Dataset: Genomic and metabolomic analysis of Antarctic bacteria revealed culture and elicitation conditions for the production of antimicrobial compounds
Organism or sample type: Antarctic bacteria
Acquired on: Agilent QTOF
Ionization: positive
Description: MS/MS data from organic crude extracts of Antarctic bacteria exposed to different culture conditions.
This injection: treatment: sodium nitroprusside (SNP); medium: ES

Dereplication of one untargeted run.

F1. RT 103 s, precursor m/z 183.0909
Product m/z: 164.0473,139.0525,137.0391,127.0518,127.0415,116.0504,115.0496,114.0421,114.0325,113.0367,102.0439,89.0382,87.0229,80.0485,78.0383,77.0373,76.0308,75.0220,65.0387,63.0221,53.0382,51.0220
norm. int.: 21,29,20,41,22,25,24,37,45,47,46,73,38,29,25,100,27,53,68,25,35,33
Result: Likely formula C12H10N2 ([M+H]+, ion C12H11N2+). Confidence 0.95.
Peak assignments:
51.0220: C4H3+
53.0382: C4H5+
63.0221: C5H3+
65.0387: C5H5+
77.0373: C6H5+
80.0485: C5H6N+
89.0382: C7H5+
113.0367: C9H5+
116.0504: C8H6N+
139.0525: C11H7+
Possible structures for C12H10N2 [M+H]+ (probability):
5,10-dihydrophenazine, c1ccc2c(c1)Nc1ccccc1N2: 0.15
9H-carbazol-3-amine, Nc1ccc2[nH]c3ccccc3c2c1: 0.03
none of these: 0.82

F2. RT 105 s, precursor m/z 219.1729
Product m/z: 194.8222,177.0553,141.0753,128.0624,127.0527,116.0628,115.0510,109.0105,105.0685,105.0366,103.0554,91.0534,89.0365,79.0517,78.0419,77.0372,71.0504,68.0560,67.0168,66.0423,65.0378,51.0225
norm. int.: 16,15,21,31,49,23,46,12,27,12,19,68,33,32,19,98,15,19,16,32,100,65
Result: Ion formula C15H23O+; adduct and structure open. Confidence 0.99.
Peak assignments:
51.0225: C4H3+
65.0378: C5H5+
67.0168: C4H3O+
71.0504: C4H7O+
77.0372: C6H5+
91.0534: C7H7+
103.0554: C8H7+
105.0685: C8H9+

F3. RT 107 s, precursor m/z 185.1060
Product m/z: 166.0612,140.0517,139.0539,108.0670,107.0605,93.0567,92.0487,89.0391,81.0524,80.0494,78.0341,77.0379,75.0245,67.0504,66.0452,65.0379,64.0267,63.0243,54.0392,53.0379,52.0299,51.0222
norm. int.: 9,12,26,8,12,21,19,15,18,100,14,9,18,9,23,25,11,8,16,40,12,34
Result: Likely formula C12H12N2 ([M+H]+, ion C12H13N2+). Confidence 0.98.
Peak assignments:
51.0222: C4H3+
53.0379: C4H5+
63.0243: C5H3+
65.0379: C5H5+
77.0379: C6H5+
78.0341: C5H4N+
80.0494: C5H6N+
89.0391: C7H5+
92.0487: C6H6N+
107.0605: C6H7N2+
139.0539: C11H7+

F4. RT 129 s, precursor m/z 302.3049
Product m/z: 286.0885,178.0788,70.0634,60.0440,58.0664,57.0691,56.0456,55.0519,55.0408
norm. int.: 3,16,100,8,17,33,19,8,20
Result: Likely formula C18H39NO2 ([M+H]+, ion C18H40NO2+). Class: Organonitrogen compounds. Confidence 0.93.
Peak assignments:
57.0691: C4H9+
58.0664: C3H8N+
60.0440: C2H6NO+
70.0634: C4H8N+
Possible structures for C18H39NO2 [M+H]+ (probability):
2,2'-(Tetradecylimino)diethanol, CCCCCCCCCCCCCCN(CCO)CCO: 0.10
none of these: 0.90

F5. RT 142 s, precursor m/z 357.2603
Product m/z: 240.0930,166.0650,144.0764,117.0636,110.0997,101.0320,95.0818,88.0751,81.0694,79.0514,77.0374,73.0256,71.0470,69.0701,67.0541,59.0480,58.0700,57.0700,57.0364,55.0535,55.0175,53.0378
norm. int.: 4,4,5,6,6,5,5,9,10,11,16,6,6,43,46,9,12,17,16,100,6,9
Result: Likely formula C20H36O5 ([M+H]+, ion C20H37O5+). Confidence 0.92.
Peak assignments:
53.0378: C4H5+
55.0175: C3H3O+
55.0535: C4H7+
57.0700: C4H9+
59.0480: C3H7O+
67.0541: C5H7+
69.0701: C5H9+
77.0374: C6H5+
81.0694: C6H9+

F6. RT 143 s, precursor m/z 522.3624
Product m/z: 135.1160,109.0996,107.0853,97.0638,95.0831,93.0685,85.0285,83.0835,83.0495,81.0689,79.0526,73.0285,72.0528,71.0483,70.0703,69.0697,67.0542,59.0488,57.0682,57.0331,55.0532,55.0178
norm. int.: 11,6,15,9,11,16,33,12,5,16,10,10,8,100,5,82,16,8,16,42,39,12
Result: Likely formula C26H48O9 ([M+NH4]+, ion C26H52NO9+). Class: Fatty Acyls. Confidence 0.99.
Peak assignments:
55.0178: C3H3O+
55.0532: C4H7+
57.0331: C3H5O+
57.0682: C4H9+
59.0488: C3H7O+
67.0542: C5H7+
69.0697: C5H9+
71.0483: C4H7O+
73.0285: C3H5O2+
79.0526: C6H7+
81.0689: C6H9+
83.0495: C5H7O+
85.0285: C4H5O2+
93.0685: C7H9+
97.0638: C6H9O+
107.0853: C8H11+
109.0996: C8H13+
135.1160: C10H15+
Possible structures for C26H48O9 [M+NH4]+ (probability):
Rha-C10-C10, CCCCCCCC(CC(=O)O)OC(=O)CC(CCCCCCC)OC1OC(C)C(O)C(O)C1O: 0.30
none of these: 0.70

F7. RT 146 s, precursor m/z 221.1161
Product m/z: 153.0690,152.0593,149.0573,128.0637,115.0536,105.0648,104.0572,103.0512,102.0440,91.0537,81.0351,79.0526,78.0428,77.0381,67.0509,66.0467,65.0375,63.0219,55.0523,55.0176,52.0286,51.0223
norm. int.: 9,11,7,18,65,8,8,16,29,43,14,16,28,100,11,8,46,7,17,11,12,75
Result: Likely formula C13H16O3 ([M+H]+, ion C13H17O3+). Confidence 0.92.
Peak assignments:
51.0223: C4H3+
55.0176: C3H3O+
63.0219: C5H3+
65.0375: C5H5+
77.0381: C6H5+
79.0526: C6H7+
91.0537: C7H7+
115.0536: C9H7+
153.0690: C12H9+

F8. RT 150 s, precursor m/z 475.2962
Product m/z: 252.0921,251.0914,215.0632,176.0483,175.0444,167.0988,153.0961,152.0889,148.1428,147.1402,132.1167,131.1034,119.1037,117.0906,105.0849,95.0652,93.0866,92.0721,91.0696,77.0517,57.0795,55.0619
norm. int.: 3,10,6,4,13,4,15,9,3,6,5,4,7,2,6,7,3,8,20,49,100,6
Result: Unassigned.

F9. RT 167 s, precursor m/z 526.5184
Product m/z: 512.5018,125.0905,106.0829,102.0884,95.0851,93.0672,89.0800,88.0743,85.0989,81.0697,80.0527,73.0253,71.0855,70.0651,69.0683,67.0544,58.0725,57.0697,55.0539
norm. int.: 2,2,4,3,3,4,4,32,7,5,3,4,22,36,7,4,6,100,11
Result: Ion formula C33H68NO3+; adduct and structure open. Confidence 0.96.
Peak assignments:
55.0539: C4H7+
57.0697: C4H9+
67.0544: C5H7+
69.0683: C5H9+
71.0855: C5H11+
81.0697: C6H9+

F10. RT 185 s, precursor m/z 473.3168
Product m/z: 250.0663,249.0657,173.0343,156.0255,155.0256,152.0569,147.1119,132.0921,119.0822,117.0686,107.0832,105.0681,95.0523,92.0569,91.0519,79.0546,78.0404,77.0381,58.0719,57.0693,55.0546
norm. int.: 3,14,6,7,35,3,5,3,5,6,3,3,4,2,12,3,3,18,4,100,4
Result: Ion formula C29H46O3P+; adduct and structure open. Class: Benzene and substituted derivatives. Confidence 0.98.
Peak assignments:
55.0546: C4H7+
57.0693: C4H9+
77.0381: C6H5+
117.0686: C9H9+
173.0343: C7H10O3P+
249.0657: C13H14O3P+

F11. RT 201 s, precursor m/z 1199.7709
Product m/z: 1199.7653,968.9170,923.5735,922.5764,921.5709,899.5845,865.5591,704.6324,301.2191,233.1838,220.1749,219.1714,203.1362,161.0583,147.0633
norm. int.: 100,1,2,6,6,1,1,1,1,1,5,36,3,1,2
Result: Antioxidant 1010, CC(C)(C)c1cc(CCC(=O)OCC(COC(=O)CCc2cc(C(C)(C)C)c(O)c(C(C)(C)C)c2)(COC(=O)CCc2cc(C(C)(C)C)c(O)c(C(C)(C)C)c2)COC(=O)CCc2cc(C(C)(C)C)c(O)c(C(C)(C)C)c2)cc(C(C)(C)C)c1O; C73H108O12, [M+Na]+. No standard was run. Confidence 0.92.
Peak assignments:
147.0633: C6H11O4+
1199.7653: C73H108NaO12+ precursor
Possible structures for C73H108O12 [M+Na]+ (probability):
Antioxidant 1010, CC(C)(C)c1cc(CCC(=O)OCC(COC(=O)CCc2cc(C(C)(C)C)c(O)c(C(C)(C)C)c2)(COC(=O)CCc2cc(C(C)(C)C)c(O)c(C(C)(C)C)c2)COC(=O)CCc2cc(C(C)(C)C)c(O)c(C(C)(C)C)c2)cc(C(C)(C)C)c1O: 0.92
none of these: 0.08
